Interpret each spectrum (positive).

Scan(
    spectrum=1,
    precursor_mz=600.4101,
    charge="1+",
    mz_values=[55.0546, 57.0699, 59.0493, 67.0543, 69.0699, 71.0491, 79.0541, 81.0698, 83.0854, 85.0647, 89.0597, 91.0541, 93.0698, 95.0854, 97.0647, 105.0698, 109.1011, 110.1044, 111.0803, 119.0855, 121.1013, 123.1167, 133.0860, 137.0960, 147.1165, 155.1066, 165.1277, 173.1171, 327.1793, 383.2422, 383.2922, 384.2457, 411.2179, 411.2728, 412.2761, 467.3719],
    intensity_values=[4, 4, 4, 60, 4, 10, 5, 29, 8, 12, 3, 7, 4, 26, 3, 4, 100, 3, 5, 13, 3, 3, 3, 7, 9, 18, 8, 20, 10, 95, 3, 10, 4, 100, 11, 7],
    annotation=["", "C4H9+", "C3H7O+", "C5H7+", "C5H9+", "C4H7O+", "C6H7+", "C6H9+", "C6H11+", "C5H9O+", "", "C7H7+", "C7H9+", "C7H11+", "", "", "C8H13+", "", "C7H11O+", "C9H11+", "", "", "", "C9H13O+", "C11H15+", "C9H15O2+", "C11H17O+", "C9H17O3+", "C17H27O6+", "C21H35O6+", "", "", "", "C23H39O6+", "", "C28H51O5+"]
)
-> C32H58NO9+; most likely C32H54O9 as [M+NH4]+. No structure assigned. Energy setting: 27.5.

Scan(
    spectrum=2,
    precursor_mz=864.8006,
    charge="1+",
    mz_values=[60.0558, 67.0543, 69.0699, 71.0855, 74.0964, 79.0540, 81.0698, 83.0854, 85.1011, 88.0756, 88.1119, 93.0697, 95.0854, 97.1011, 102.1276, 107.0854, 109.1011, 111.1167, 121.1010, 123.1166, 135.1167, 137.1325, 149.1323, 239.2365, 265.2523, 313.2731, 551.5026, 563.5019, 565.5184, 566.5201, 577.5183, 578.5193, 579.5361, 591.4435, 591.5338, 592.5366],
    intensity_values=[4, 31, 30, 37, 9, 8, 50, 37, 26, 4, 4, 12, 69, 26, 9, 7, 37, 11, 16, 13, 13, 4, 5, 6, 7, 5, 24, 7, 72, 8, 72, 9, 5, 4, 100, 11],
    annotation=["", "C5H7+", "C5H9+", "C5H11+", "C4H12N+", "C6H7+", "C6H9+", "C6H11+", "C6H13+", "", "", "C7H9+", "C7H11+", "C7H13+", "C6H16N+", "C8H11+", "C8H13+", "C8H15+", "", "", "C10H15+", "C10H17+", "C11H17+", "C16H31O+", "C18H33O+", "C19H37O3+", "C35H67O4+", "C36H67O4+", "C36H69O4+", "", "C37H69O4+", "", "", "", "C38H71O4+", ""]
)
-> Level 3: TG 51:1 | C54H102O6 | [M+NH4]+. Only the total of carbons and double bonds is known. Energy setting: 27.5.

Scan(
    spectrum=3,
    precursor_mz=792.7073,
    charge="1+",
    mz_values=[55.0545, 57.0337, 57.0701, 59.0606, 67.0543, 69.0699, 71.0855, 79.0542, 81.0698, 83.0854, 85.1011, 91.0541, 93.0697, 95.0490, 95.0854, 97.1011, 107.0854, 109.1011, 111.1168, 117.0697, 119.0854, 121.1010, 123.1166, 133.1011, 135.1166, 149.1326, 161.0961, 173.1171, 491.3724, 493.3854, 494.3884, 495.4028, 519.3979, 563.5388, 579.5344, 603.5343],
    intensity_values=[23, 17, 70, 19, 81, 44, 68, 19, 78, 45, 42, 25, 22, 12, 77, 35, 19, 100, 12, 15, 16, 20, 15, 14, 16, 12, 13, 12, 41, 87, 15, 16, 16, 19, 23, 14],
    annotation=["C4H7+", "C3H5O+", "C4H9+", "", "C5H7+", "C5H9+", "C5H11+", "C6H7+", "C6H9+", "C6H11+", "C6H13+", "C7H7+", "C7H9+", "C6H7O+", "C7H11+", "C7H13+", "C8H11+", "C8H13+", "C8H15+", "C9H9+", "C9H11+", "", "", "C10H13+", "C10H15+", "C11H17+", "C11H13O+", "C9H17O3+", "", "", "", "C30H55O5+", "", "C37H71O3+", "C37H71O4+", "C39H71O4+"]
)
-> Ion formula probably C49H94NO6+. Energy setting: 27.5.

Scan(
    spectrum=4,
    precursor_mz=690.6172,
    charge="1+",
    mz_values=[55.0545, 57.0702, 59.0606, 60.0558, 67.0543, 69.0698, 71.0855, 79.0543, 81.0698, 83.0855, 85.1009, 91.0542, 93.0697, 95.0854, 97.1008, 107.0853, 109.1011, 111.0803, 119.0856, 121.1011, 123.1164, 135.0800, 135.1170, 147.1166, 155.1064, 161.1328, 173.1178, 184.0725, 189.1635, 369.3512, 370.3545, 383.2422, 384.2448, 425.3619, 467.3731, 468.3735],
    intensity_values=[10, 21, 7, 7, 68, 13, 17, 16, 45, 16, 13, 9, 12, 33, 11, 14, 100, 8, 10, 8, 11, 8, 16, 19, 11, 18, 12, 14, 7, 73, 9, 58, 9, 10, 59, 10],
    annotation=["C4H7+", "C4H9+", "", "", "C5H7+", "C5H9+", "C5H11+", "C6H7+", "C6H9+", "C6H11+", "C6H13+", "C7H7+", "C7H9+", "C7H11+", "C7H13+", "C8H11+", "C8H13+", "C7H11O+", "C9H11+", "", "", "C9H11O+", "C10H15+", "C11H15+", "C9H15O2+", "C12H17+", "", "", "C14H21+", "C27H45+", "", "", "", "", "", ""]
)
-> cholesteryl ester; CE 20:4; C47H76O2; [M+NH4]+. Double-bond position and branching are not determined. Energy setting: 27.5.

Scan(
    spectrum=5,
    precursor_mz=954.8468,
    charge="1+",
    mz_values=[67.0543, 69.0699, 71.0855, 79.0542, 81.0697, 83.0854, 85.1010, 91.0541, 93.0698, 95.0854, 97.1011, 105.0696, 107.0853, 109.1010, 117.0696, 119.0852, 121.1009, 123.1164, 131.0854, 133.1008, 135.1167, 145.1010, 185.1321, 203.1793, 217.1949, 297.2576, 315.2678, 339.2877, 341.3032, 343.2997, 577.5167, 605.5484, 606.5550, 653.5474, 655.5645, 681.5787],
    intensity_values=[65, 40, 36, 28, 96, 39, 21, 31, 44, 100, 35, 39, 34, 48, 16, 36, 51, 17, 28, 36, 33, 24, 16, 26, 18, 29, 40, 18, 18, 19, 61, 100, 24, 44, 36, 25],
    annotation=["C5H7+", "C5H9+", "C5H11+", "C6H7+", "C6H9+", "C6H11+", "C6H13+", "C7H7+", "C7H9+", "C7H11+", "C7H13+", "C8H9+", "C8H11+", "C8H13+", "C9H9+", "C9H11+", "", "", "C10H11+", "C10H13+", "C10H15+", "C11H13+", "C14H17+", "C15H23+", "C16H25+", "C22H33+", "C22H35O+", "", "", "C24H39O+", "C37H69O4+", "C39H73O4+", "", "", "C43H75O4+", "C45H77O4+"]
)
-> triacylglycerol; TG 58:5; C61H108O6; [M+NH4]+. Only the total of carbons and double bonds is known. Energy setting: 27.5.

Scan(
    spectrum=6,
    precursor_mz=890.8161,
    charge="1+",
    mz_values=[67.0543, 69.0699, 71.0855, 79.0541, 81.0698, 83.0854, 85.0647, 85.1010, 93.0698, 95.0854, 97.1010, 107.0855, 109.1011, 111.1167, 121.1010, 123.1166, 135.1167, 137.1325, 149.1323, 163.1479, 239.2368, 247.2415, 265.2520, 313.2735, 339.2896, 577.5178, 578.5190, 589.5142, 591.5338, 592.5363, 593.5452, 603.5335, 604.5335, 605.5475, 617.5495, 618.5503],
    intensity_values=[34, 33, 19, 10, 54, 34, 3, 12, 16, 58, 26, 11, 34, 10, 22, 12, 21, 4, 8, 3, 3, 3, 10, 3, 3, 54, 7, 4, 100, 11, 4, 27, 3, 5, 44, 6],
    annotation=["C5H7+", "C5H9+", "C5H11+", "C6H7+", "C6H9+", "C6H11+", "", "C6H13+", "C7H9+", "C7H11+", "C7H13+", "C8H11+", "C8H13+", "C8H15+", "", "", "C10H15+", "C10H17+", "C11H17+", "", "", "", "C18H33O+", "", "", "C37H69O4+", "", "", "C38H71O4+", "", "", "C39H71O4+", "", "", "C40H73O4+", ""]
)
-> Level 3: TG 53:2 | C56H104O6 | [M+NH4]+. Energy setting: 27.5.

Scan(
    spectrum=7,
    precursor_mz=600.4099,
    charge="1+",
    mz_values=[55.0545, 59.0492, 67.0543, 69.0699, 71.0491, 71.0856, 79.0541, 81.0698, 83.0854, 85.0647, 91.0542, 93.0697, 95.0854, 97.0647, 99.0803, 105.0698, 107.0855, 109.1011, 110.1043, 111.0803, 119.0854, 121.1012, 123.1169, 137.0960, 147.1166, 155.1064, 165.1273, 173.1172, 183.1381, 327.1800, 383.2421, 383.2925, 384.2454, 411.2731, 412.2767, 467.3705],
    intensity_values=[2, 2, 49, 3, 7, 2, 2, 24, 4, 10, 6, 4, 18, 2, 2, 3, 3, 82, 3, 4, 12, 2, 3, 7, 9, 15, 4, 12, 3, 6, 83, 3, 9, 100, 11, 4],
    annotation=["", "", "C5H7+", "", "C4H7O+", "", "", "C6H9+", "C6H11+", "C5H9O+", "C7H7+", "C7H9+", "C7H11+", "", "", "", "", "C8H13+", "", "", "C9H11+", "", "", "C9H13O+", "C11H15+", "C9H15O2+", "C11H17O+", "C9H17O3+", "", "C17H27O6+", "C21H35O6+", "", "", "C23H39O6+", "", ""]
)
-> C32H58NO9+; most likely C32H54O9 as [M+NH4]+. No structure assigned. Energy setting: 27.5.

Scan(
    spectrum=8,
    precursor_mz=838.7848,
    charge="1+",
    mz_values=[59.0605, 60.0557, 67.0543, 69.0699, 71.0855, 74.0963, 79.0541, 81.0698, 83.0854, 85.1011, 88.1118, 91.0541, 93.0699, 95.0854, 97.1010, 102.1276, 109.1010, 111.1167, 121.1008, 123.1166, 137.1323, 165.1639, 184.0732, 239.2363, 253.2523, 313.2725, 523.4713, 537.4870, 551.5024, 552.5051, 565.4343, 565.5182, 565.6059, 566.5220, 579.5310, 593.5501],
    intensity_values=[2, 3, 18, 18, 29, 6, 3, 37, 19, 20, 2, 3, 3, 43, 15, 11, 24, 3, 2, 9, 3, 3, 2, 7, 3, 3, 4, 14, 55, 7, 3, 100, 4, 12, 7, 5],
    annotation=["", "", "C5H7+", "C5H9+", "C5H11+", "", "", "C6H9+", "C6H11+", "C6H13+", "", "", "", "C7H11+", "C7H13+", "", "C8H13+", "", "", "", "", "", "", "C16H31O+", "", "", "", "C34H65O4+", "C35H67O4+", "", "", "C36H69O4+", "", "", "", "C38H73O4+"]
)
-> The ion is C52H104NO6+. Class: Glycerolipids. Energy setting: 27.5.

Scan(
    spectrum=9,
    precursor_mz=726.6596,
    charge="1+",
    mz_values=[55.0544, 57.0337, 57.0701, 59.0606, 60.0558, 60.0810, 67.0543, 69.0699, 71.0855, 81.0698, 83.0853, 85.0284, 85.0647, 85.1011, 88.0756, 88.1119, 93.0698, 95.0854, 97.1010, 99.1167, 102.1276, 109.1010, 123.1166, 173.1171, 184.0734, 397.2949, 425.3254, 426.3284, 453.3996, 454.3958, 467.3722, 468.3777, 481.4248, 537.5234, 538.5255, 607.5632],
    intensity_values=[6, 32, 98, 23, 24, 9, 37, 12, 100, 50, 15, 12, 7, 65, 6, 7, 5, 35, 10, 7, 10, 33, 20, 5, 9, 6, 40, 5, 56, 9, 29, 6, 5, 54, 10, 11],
    annotation=["C4H7+", "C3H5O+", "C4H9+", "", "", "", "C5H7+", "C5H9+", "C5H11+", "C6H9+", "C6H11+", "C4H5O2+", "C5H9O+", "C6H13+", "", "", "C7H9+", "C7H11+", "C7H13+", "C7H15+", "", "C8H13+", "", "C9H17O3+", "", "C23H41O5+", "", "", "", "", "", "", "C30H57O4+", "C35H69O3+", "", ""]
)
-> Ion formula probably C44H88NO6+. Energy setting: 27.5.

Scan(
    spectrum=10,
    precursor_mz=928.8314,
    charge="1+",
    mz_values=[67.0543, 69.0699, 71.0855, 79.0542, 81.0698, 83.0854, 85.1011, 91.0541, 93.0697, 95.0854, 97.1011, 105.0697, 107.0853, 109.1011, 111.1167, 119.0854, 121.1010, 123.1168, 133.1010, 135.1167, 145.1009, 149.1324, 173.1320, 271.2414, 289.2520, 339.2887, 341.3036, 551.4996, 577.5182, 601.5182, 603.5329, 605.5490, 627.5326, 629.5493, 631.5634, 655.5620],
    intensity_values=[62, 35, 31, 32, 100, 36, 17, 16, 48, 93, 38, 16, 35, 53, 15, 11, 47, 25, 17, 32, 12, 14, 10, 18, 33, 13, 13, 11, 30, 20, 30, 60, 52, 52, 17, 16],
    annotation=["C5H7+", "C5H9+", "C5H11+", "C6H7+", "C6H9+", "C6H11+", "C6H13+", "C7H7+", "C7H9+", "C7H11+", "C7H13+", "C8H9+", "C8H11+", "C8H13+", "C8H15+", "C9H11+", "", "", "C10H13+", "C10H15+", "C11H13+", "C11H17+", "C13H17+", "C20H31+", "C20H33O+", "C21H39O3+", "C21H41O3+", "", "C37H69O4+", "C39H69O4+", "C39H71O4+", "C39H73O4+", "C41H71O4+", "C41H73O4+", "C41H75O4+", ""]
)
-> Level 3: TG 56:4 | C59H106O6 | [M+NH4]+. Only the total of carbons and double bonds is known. Energy setting: 27.5.

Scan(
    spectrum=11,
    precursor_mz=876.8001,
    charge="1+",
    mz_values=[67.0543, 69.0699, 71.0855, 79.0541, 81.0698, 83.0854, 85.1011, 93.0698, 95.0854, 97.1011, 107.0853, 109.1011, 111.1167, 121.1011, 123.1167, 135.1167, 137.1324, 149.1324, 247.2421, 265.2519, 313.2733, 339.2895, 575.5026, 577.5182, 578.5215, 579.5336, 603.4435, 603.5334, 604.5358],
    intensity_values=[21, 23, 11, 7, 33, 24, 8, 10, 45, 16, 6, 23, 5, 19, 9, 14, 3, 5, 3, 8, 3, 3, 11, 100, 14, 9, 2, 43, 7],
    annotation=["C5H7+", "C5H9+", "C5H11+", "C6H7+", "C6H9+", "C6H11+", "C6H13+", "C7H9+", "C7H11+", "C7H13+", "C8H11+", "C8H13+", "C8H15+", "", "", "C10H15+", "", "C11H17+", "", "C18H33O+", "", "", "C37H67O4+", "C37H69O4+", "", "C37H71O4+", "", "C39H71O4+", ""]
)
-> Lipid: TG 52:2 (C55H102O6, [M+NH4]+). Sum composition; the individual chains are not resolved. Energy setting: 27.5.

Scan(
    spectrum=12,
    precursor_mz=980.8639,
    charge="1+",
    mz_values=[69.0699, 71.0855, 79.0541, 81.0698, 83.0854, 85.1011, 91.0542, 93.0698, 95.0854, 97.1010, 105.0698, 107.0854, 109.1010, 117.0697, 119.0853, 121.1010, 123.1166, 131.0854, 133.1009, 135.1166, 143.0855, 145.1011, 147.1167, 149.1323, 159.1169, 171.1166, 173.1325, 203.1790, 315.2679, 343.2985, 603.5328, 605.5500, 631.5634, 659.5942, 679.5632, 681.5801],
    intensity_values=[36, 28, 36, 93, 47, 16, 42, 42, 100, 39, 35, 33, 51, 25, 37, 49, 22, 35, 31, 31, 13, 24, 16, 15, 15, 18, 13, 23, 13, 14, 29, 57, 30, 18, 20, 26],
    annotation=["C5H9+", "C5H11+", "C6H7+", "C6H9+", "C6H11+", "C6H13+", "C7H7+", "C7H9+", "C7H11+", "C7H13+", "C8H9+", "C8H11+", "C8H13+", "C9H9+", "C9H11+", "", "", "C10H11+", "C10H13+", "C10H15+", "C11H11+", "C11H13+", "C11H15+", "C11H17+", "C12H15+", "C13H15+", "C13H17+", "C15H23+", "C22H35O+", "C24H39O+", "C39H71O4+", "C39H73O4+", "C41H75O4+", "", "C45H75O4+", "C45H77O4+"]
)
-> triacylglycerol; TG 60:6; C63H110O6; [M+NH4]+. Energy setting: 27.5.

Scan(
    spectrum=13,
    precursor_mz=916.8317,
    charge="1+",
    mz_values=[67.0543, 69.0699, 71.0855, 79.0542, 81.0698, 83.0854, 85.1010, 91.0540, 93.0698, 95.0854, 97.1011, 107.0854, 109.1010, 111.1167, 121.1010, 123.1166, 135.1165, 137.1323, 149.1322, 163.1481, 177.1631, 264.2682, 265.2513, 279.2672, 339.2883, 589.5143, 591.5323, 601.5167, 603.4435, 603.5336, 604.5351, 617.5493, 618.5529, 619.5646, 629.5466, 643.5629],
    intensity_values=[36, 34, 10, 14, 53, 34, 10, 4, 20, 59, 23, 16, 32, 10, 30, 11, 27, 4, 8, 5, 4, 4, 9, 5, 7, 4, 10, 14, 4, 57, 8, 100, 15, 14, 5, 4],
    annotation=["C5H7+", "C5H9+", "C5H11+", "C6H7+", "C6H9+", "C6H11+", "C6H13+", "C7H7+", "C7H9+", "C7H11+", "C7H13+", "C8H11+", "C8H13+", "C8H15+", "", "", "C10H15+", "C10H17+", "C11H17+", "C12H19+", "", "C18H34N+", "C18H33O+", "C19H35O+", "C21H39O3+", "", "C38H71O4+", "C39H69O4+", "", "C39H71O4+", "", "C40H73O4+", "", "C40H75O4+", "", ""]
)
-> Level 3: TG 55:3 | C58H106O6 | [M+NH4]+. Sum composition; the individual chains are not resolved. Energy setting: 27.5.

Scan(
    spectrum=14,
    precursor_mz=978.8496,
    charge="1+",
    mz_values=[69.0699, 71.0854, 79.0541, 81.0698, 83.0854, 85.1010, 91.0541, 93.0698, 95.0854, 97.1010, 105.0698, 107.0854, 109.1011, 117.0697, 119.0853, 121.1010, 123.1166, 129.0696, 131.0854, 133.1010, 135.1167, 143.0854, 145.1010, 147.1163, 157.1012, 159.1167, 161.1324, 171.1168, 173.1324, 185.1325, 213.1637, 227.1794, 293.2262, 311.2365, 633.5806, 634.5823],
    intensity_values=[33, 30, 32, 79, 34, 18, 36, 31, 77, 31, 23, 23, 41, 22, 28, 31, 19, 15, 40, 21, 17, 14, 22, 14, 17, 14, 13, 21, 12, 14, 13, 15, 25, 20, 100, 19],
    annotation=["C5H9+", "C5H11+", "C6H7+", "C6H9+", "C6H11+", "C6H13+", "C7H7+", "C7H9+", "C7H11+", "C7H13+", "C8H9+", "C8H11+", "C8H13+", "C9H9+", "C9H11+", "", "", "C10H9+", "C10H11+", "C10H13+", "C10H15+", "C11H11+", "C11H13+", "C11H15+", "C12H13+", "C12H15+", "C12H17+", "C13H15+", "C13H17+", "C14H17+", "C16H21+", "C17H23+", "C22H29+", "C22H31O+", "C41H77O4+", ""]
)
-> The ion is C63H112NO6+. Class: Glycerolipids. Energy setting: 27.5.

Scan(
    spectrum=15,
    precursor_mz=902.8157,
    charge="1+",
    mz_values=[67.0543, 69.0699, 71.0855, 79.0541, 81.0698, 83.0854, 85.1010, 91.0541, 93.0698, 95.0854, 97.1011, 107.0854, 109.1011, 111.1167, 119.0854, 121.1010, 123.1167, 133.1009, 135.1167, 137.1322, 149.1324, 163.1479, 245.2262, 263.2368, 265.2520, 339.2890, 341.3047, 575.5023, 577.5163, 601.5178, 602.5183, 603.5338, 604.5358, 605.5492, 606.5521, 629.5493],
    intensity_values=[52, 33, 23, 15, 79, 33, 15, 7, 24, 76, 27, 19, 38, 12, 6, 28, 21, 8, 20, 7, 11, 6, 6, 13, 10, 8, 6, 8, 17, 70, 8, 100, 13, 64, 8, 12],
    annotation=["C5H7+", "C5H9+", "C5H11+", "C6H7+", "C6H9+", "C6H11+", "C6H13+", "C7H7+", "C7H9+", "C7H11+", "C7H13+", "C8H11+", "C8H13+", "C8H15+", "C9H11+", "", "", "C10H13+", "C10H15+", "C10H17+", "C11H17+", "C12H19+", "C18H29+", "C18H31O+", "C18H33O+", "C21H39O3+", "C21H41O3+", "C37H67O4+", "", "C39H69O4+", "", "C39H71O4+", "", "C39H73O4+", "", "C41H73O4+"]
)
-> [M+NH4]+ of TG 54:3, C57H104O6 (rule-based lipid annotation). Sum composition; the individual chains are not resolved. Energy setting: 27.5.

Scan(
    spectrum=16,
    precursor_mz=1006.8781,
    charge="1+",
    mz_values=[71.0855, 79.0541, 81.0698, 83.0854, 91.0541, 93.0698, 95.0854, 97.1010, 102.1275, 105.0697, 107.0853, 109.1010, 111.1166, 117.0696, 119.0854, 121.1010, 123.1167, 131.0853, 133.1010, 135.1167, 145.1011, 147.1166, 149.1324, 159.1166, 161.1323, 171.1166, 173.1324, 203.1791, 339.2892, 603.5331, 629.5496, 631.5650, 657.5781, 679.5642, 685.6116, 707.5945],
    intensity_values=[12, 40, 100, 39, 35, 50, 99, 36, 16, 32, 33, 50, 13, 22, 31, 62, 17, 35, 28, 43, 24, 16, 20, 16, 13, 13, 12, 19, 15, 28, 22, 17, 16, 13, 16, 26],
    annotation=["C5H11+", "C6H7+", "C6H9+", "C6H11+", "C7H7+", "C7H9+", "C7H11+", "C7H13+", "", "C8H9+", "C8H11+", "C8H13+", "C8H15+", "C9H9+", "C9H11+", "", "", "C10H11+", "C10H13+", "C10H15+", "C11H13+", "C11H15+", "C11H17+", "C12H15+", "C12H17+", "C13H15+", "C13H17+", "C15H23+", "C21H39O3+", "C39H71O4+", "C41H73O4+", "C41H75O4+", "", "C45H75O4+", "C45H81O4+", "C47H79O4+"]
)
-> The ion is C65H116NO6+. Energy setting: 27.5.

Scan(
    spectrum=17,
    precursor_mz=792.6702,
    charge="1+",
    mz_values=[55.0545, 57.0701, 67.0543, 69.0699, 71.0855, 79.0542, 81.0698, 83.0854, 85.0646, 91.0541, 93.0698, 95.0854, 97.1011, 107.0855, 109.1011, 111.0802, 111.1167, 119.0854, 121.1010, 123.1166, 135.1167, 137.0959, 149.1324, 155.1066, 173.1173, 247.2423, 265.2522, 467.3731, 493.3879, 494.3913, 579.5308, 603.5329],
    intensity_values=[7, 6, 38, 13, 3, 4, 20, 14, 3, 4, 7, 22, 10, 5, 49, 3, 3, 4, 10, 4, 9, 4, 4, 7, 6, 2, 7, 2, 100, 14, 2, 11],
    annotation=["C4H7+", "C4H9+", "C5H7+", "C5H9+", "", "C6H7+", "C6H9+", "C6H11+", "", "C7H7+", "C7H9+", "C7H11+", "C7H13+", "C8H11+", "C8H13+", "", "", "C9H11+", "", "", "C10H15+", "", "", "C9H15O2+", "C9H17O3+", "", "C18H33O+", "", "C30H53O5+", "", "", "C39H71O4+"]
)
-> Ion formula probably C48H90NO7+. Energy setting: 27.5.

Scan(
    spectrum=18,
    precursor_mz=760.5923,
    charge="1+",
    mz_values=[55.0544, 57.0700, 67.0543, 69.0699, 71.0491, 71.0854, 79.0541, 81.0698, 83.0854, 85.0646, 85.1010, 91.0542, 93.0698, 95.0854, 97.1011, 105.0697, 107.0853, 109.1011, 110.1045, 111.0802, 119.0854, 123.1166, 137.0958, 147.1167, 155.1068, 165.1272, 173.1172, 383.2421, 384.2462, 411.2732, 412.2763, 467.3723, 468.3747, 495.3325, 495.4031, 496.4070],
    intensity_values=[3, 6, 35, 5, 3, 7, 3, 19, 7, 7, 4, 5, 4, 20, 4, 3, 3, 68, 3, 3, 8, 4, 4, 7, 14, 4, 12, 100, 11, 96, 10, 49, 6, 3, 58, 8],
    annotation=["", "C4H9+", "C5H7+", "C5H9+", "", "C5H11+", "", "C6H9+", "C6H11+", "C5H9O+", "C6H13+", "C7H7+", "", "C7H11+", "", "", "", "C8H13+", "", "", "C9H11+", "", "C9H13O+", "C11H15+", "C9H15O2+", "", "C9H17O3+", "C21H35O6+", "", "C23H39O6+", "", "C28H51O5+", "", "", "C30H55O5+", ""]
)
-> C42H82NO10+; most likely C42H78O10 as [M+NH4]+. No structure assigned. Energy setting: 27.5.
